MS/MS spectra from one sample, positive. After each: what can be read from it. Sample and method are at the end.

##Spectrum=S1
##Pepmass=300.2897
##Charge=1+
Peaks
56.050 <0.06> <C3H6N+>
67.054 <0.06> <C5H7+>
69.070 <0.10> <C5H9+>
81.070 <0.07> <C6H9+>
83.085 <0.07> <C6H11+>
93.070 <0.05> <C7H9+>
95.085 <0.14> <C7H11+>
97.065 <0.07> <C6H9O+>
109.101 <0.11> <C8H13+>
121.101 <0.06>
123.080 <0.08>
179.106 <0.09>
252.269 <0.08> <C17H34N+ loss of CH4O2>
265.143 <0.07>
282.279 <1.00> <C18H36NO+ loss of H2O>
283.153 <0.16>
283.263 <0.12> <C18H35O2+ loss of NH3>
300.291 <0.11> <C18H38NO2+ precursor>
//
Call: Ion formula C18H38NO2+; adduct and structure open. Eluted at 4.4 min. Collision energy 32.

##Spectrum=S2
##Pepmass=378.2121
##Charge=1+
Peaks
55.054 <0.21> <C4H7+>
57.034 <0.26> <C3H5O+>
59.049 <0.14> <C3H7O+>
69.070 <0.13> <C5H9+>
71.049 <0.24> <C4H7O+>
73.065 <0.11> <C4H9O+>
81.069 <0.10> <C6H9+>
85.065 <0.20> <C5H9O+>
95.085 <0.16> <C7H11+>
97.065 <0.46> <C6H9O+>
99.044 <0.45> <C5H7O2+>
101.060 <0.23> <C5H9O2+>
111.080 <0.13> <C7H11O+>
113.060 <0.22> <C6H9O2+>
115.075 <0.21> <C6H11O2+>
123.080 <0.22>
141.090 <0.13> <C8H13O2+>
378.209 <1.00> <C17H32NO8+ precursor>
//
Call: Ion formula C17H32NO8+; adduct and structure open. Eluted at 4.4 min. Collision energy 32.
Ranked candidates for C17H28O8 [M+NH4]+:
C(OCC(COCC1CO1)(COCC1CO1)COCC1CO1)C1CO1 (0.12)
other (0.88)

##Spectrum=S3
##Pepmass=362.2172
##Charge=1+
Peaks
55.054 <0.25> <C4H7+>
57.034 <0.25> <C3H5O+>
67.054 <0.30> <C5H7+>
69.070 <0.35> <C5H9+>
71.049 <0.26> <C4H7O+>
79.054 <0.26> <C6H7+>
81.070 <0.27> <C6H9+>
93.070 <0.28> <C7H9+>
95.085 <0.34> <C7H11+>
97.065 <0.77> <C6H9O+>
99.044 <1.00> <C5H7O2+>
101.060 <0.39> <C5H9O2+>
111.080 <0.29> <C7H11O+>
113.059 <0.46> <C6H9O2+>
115.075 <0.23> <C6H11O2+>
123.080 <0.28>
157.086 <0.30> <C8H13O3+>
362.217 <0.76> <C17H32NO7+ precursor>
//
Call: Best ion formula, uncertain: C17H32NO7+. Eluted at 4.4 min. Collision energy 32.

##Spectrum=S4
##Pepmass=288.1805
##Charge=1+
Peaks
83.085 <0.32> <C6H11+>
93.070 <0.34> <C7H9+>
95.085 <0.49> <C7H11+>
97.065 <1.00> <C6H9O+>
99.044 <0.96> <C5H7O2+>
101.060 <0.58> <C5H9O2+>
107.085 <0.34> <C8H11+>
109.101 <0.47> <C8H13+>
111.080 <0.94> <C7H11O+>
113.060 <0.87> <C6H9O2+>
123.080 <0.83>
169.122 <0.35> <C10H17O2+>
193.121 <0.36> <C12H17O2+ loss of C2H9NO3>
211.132 <0.32> <C12H19O3+ loss of C2H7NO2>
253.143 <0.48> <C14H21O4+ loss of H2O + NH3>
253.177 <0.44>
271.154 <0.50> <C14H23O5+ loss of NH3>
271.190 <0.33>
//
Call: Best ion formula, uncertain: C14H26NO5+. Eluted at 4.4 min. Collision energy 32.

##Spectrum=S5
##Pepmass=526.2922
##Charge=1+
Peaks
62.060 <0.30> <C2H8NO+>
67.054 <0.17> <C5H7+>
79.054 <0.13> <C6H7+>
81.070 <0.10> <C6H9+>
86.096 <0.06>
91.054 <0.15> <C7H7+>
93.070 <0.14> <C7H9+>
95.085 <0.08> <C7H11+>
105.070 <0.08> <C8H9+>
107.085 <0.06> <C8H11+>
117.070 <0.07> <C9H9+>
119.086 <0.07> <C9H11+>
131.085 <0.07> <C10H11+>
133.100 <0.06> <C10H13+>
385.273 <1.00> <C25H37O3+>
386.272 <0.05>
508.281 <0.26> <C27H43NO6P+ loss of H2O>
526.288 <0.52> <C27H45NO7P+ precursor>
//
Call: Lipid: LPE 22:6 (C27H44NO7P, [M+H]+). Double-bond position and branching are not determined. Eluted at 4.4 min. Collision energy 32.

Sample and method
Organism or sample type: Mus musculus
Mass spectrometer: Thermo Q Exactive HF hybrid Orbitrap
Sample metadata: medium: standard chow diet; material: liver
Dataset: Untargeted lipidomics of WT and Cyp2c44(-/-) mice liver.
